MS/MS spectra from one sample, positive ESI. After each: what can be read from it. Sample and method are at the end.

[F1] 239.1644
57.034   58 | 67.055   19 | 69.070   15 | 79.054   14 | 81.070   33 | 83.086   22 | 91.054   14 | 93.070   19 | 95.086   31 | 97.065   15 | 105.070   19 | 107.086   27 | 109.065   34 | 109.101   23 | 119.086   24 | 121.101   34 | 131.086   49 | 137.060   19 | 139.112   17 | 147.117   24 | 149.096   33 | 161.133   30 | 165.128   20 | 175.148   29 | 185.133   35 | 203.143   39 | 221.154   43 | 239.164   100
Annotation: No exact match. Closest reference: FA 18:2;O3 ([M+H-2H2O]+ 293.2111), shifted by -54.0470 (-C4H6). That gives C14H23O3+. Treat the relationship as a lead only. tR 4.2 min.
Annotated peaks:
67.055 C5H7+ loss of C9H16O3
69.070 C5H9+ loss of C9H14O3
79.054 C6H7+ loss of C8H16O3
81.070 C6H9+ loss of C8H14O3
83.086 C6H11+ loss of C8H12O3
91.054 C7H7+ loss of C7H16O3
93.070 C7H9+ loss of C7H14O3
95.086 C7H11+ loss of C7H12O3
97.065 C6H9O+ loss of C8H14O2
105.070 C8H9+ loss of C6H14O3
107.086 C8H11+ loss of C6H12O3
109.065 C7H9O+ loss of C7H14O2
109.101 C8H13+ loss of C6H10O3
119.086 C9H11+ loss of C5H12O3
121.101 C9H13+ loss of C5H10O3
131.086 C10H11+ loss of C4H12O3
147.117 C11H15+ loss of C3H8O3
149.096 C10H13O+ loss of C4H10O2
161.133 C12H17+ loss of C2H6O3
175.148 C13H19+ loss of CH2O2 + H2O
185.133 C14H17+ loss of 3 H2O
203.143 C14H19O+ loss of 2 H2O
221.154 C14H21O2+ loss of H2O
239.164 C14H23O3+ (precursor)

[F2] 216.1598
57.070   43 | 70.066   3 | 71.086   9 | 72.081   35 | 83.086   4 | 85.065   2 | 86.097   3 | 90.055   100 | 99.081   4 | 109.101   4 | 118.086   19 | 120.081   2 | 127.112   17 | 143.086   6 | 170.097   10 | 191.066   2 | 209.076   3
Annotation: Level 3: related to the [M+H]+ ion of Ala-C10:0, CCCCCCCCCC(=O)NC(C)C(=O)O, with -C2H4 (-28.0313 Da). Ion C11H22NO3+, neutral C11H21NO3. Reads as C2H4 fewer (chain two carbons shorter). The scaffold is a hypothesis. tR 4.3 min.
Annotated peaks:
57.070 C4H9+ loss of C7H13NO3
70.066 C4H8N+ loss of C7H14O3
71.086 C5H11+ loss of C6H11NO3
72.081 C4H10N+ loss of C7H12O3
83.086 C6H11+ loss of C5H11NO3
90.055 C3H8NO2+ loss of C8H14O
99.081 C6H11O+ loss of C5H11NO2
109.101 C8H13+ loss of C3H9NO3
118.086 C5H12NO2+ loss of C6H10O
120.081 C8H10N+ loss of C3H12O3
127.112 C8H15O+ loss of C3H7NO2

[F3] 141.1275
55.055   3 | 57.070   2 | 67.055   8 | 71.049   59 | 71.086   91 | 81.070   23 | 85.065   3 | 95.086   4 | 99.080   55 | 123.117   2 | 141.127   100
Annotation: Ion formula C9H17O+; adduct and structure open. Possibly formed in the source. Confidence 1.00. tR 4.3 min.
Annotated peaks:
67.055 C5H7+ loss of C4H10O
71.049 C4H7O+ loss of C5H10
71.086 C5H11+ loss of C4H6O
81.070 C6H9+ loss of C3H8O
95.086 C7H11+ loss of C2H6O
99.080 C6H11O+ loss of C3H6
141.127 C9H17O+ (precursor)

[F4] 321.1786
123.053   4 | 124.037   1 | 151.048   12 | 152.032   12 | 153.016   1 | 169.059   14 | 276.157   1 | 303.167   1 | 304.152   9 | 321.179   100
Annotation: Likely formula C15H26N2O4 ([M+Na]+, ion C15H26N2NaO4+). Likely class: Carboxylic acids and derivatives. Confidence 0.99. tR 4.2 min.
Annotated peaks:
123.053 C4H8N2NaO+ loss of C11H18O3
124.037 C4H7NNaO2+ loss of C11H19NO2
151.048 C5H8N2NaO2+ loss of C10H18O2
152.032 C5H7NNaO3+ loss of C10H19NO
153.016 C5H6NaO4+ loss of C10H20N2
169.059 C5H10N2NaO3+ loss of C10H16O
276.157 C14H23NNaO3+ loss of CH3NO
304.152 C15H23NNaO4+ loss of NH3
321.179 C15H26N2NaO4+ (precursor)

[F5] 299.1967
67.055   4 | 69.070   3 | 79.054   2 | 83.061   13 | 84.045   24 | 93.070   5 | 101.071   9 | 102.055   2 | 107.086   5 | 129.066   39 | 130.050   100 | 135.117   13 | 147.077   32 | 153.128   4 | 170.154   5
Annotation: Ion formula C15H27N2O4+; adduct and structure open. Likely class: Carboxylic acids and derivatives. Confidence 1.00. tR 4.2 min.
Annotated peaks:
67.055 C5H7+
83.061 C4H7N2+
84.045 C4H6NO+
93.070 C7H9+
101.071 C4H9N2O+ loss of C11H18O3
107.086 C8H11+ loss of C7H16N2O4
129.066 C5H9N2O2+ loss of C10H18O2
130.050 C5H8NO3+ loss of C10H19NO
135.117 C10H15+ loss of C5H12N2O4
147.077 C5H11N2O3+ loss of C10H16O
170.154 C10H20NO+ loss of C5H7NO3

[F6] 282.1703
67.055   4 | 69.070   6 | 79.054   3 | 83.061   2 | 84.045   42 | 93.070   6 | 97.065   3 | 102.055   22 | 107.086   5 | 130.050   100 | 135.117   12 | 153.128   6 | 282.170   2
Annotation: Ion formula C15H24NO4+; adduct and structure open. Likely class: Carboxylic acids and derivatives. Confidence 1.00. tR 4.2 min.
Annotated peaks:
67.055 C5H7+
69.070 C5H9+
84.045 C4H6NO+ loss of C11H18O3
93.070 C7H9+ loss of C8H15NO4
102.055 C4H8NO2+ loss of C11H16O2
107.086 C8H11+ loss of C7H13NO4
130.050 C5H8NO3+ loss of C10H16O
135.117 C10H15+ loss of C5H9NO4
153.128 C10H17O+ loss of C5H7NO3
282.170 C15H24NO4+ (precursor)

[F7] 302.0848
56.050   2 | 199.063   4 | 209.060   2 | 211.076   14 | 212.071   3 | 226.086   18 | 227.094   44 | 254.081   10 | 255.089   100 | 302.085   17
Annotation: Formula only (level 4): C16H15NO3S, [M+H]+. tR 4.3 min.
Annotated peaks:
211.076 C14H11O2+ loss of C2H5NOS
226.086 C14H12NO2+ loss of C2H4OS
227.094 C14H13NO2+•
254.081 C15H12NO3+ loss of CH4S
255.089 C15H13NO3+•
302.085 C16H16NO3S+ (precursor)

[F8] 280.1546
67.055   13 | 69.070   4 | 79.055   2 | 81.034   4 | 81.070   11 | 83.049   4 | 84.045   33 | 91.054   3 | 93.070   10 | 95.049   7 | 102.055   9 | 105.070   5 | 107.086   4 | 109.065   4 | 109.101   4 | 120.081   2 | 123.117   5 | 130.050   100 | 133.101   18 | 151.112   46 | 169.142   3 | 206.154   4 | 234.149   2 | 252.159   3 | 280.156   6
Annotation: Ion formula C15H22NO4+; adduct and structure open. Likely class: Carboxylic acids and derivatives. Confidence 1.00. tR 4.1 min.
Annotated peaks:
67.055 C5H7+
81.034 C5H5O+ loss of C10H17NO3
81.070 C6H9+ loss of C9H13NO4
84.045 C4H6NO+ loss of C11H16O3
93.070 C7H9+ loss of C8H13NO4
95.049 C6H7O+ loss of C9H15NO3
102.055 C4H8NO2+ loss of C11H14O2
105.070 C8H9+ loss of C7H13NO4
107.086 C8H11+ loss of C7H11NO4
109.101 C8H13+ loss of C7H9NO4
123.117 C9H15+ loss of C6H7NO4
130.050 C5H8NO3+ loss of C10H14O
133.101 C10H13+ loss of C5H9NO4
151.112 C10H15O+ loss of C5H7NO3
280.156 C15H22NO4+ (precursor)

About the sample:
Study organism: Bacteria
Mass spectrometer: Q Exactive
Strain: JB182
Project: Cheese culture extracts 20190516
Keywords: cheese, bacteria, siderophore
Accession: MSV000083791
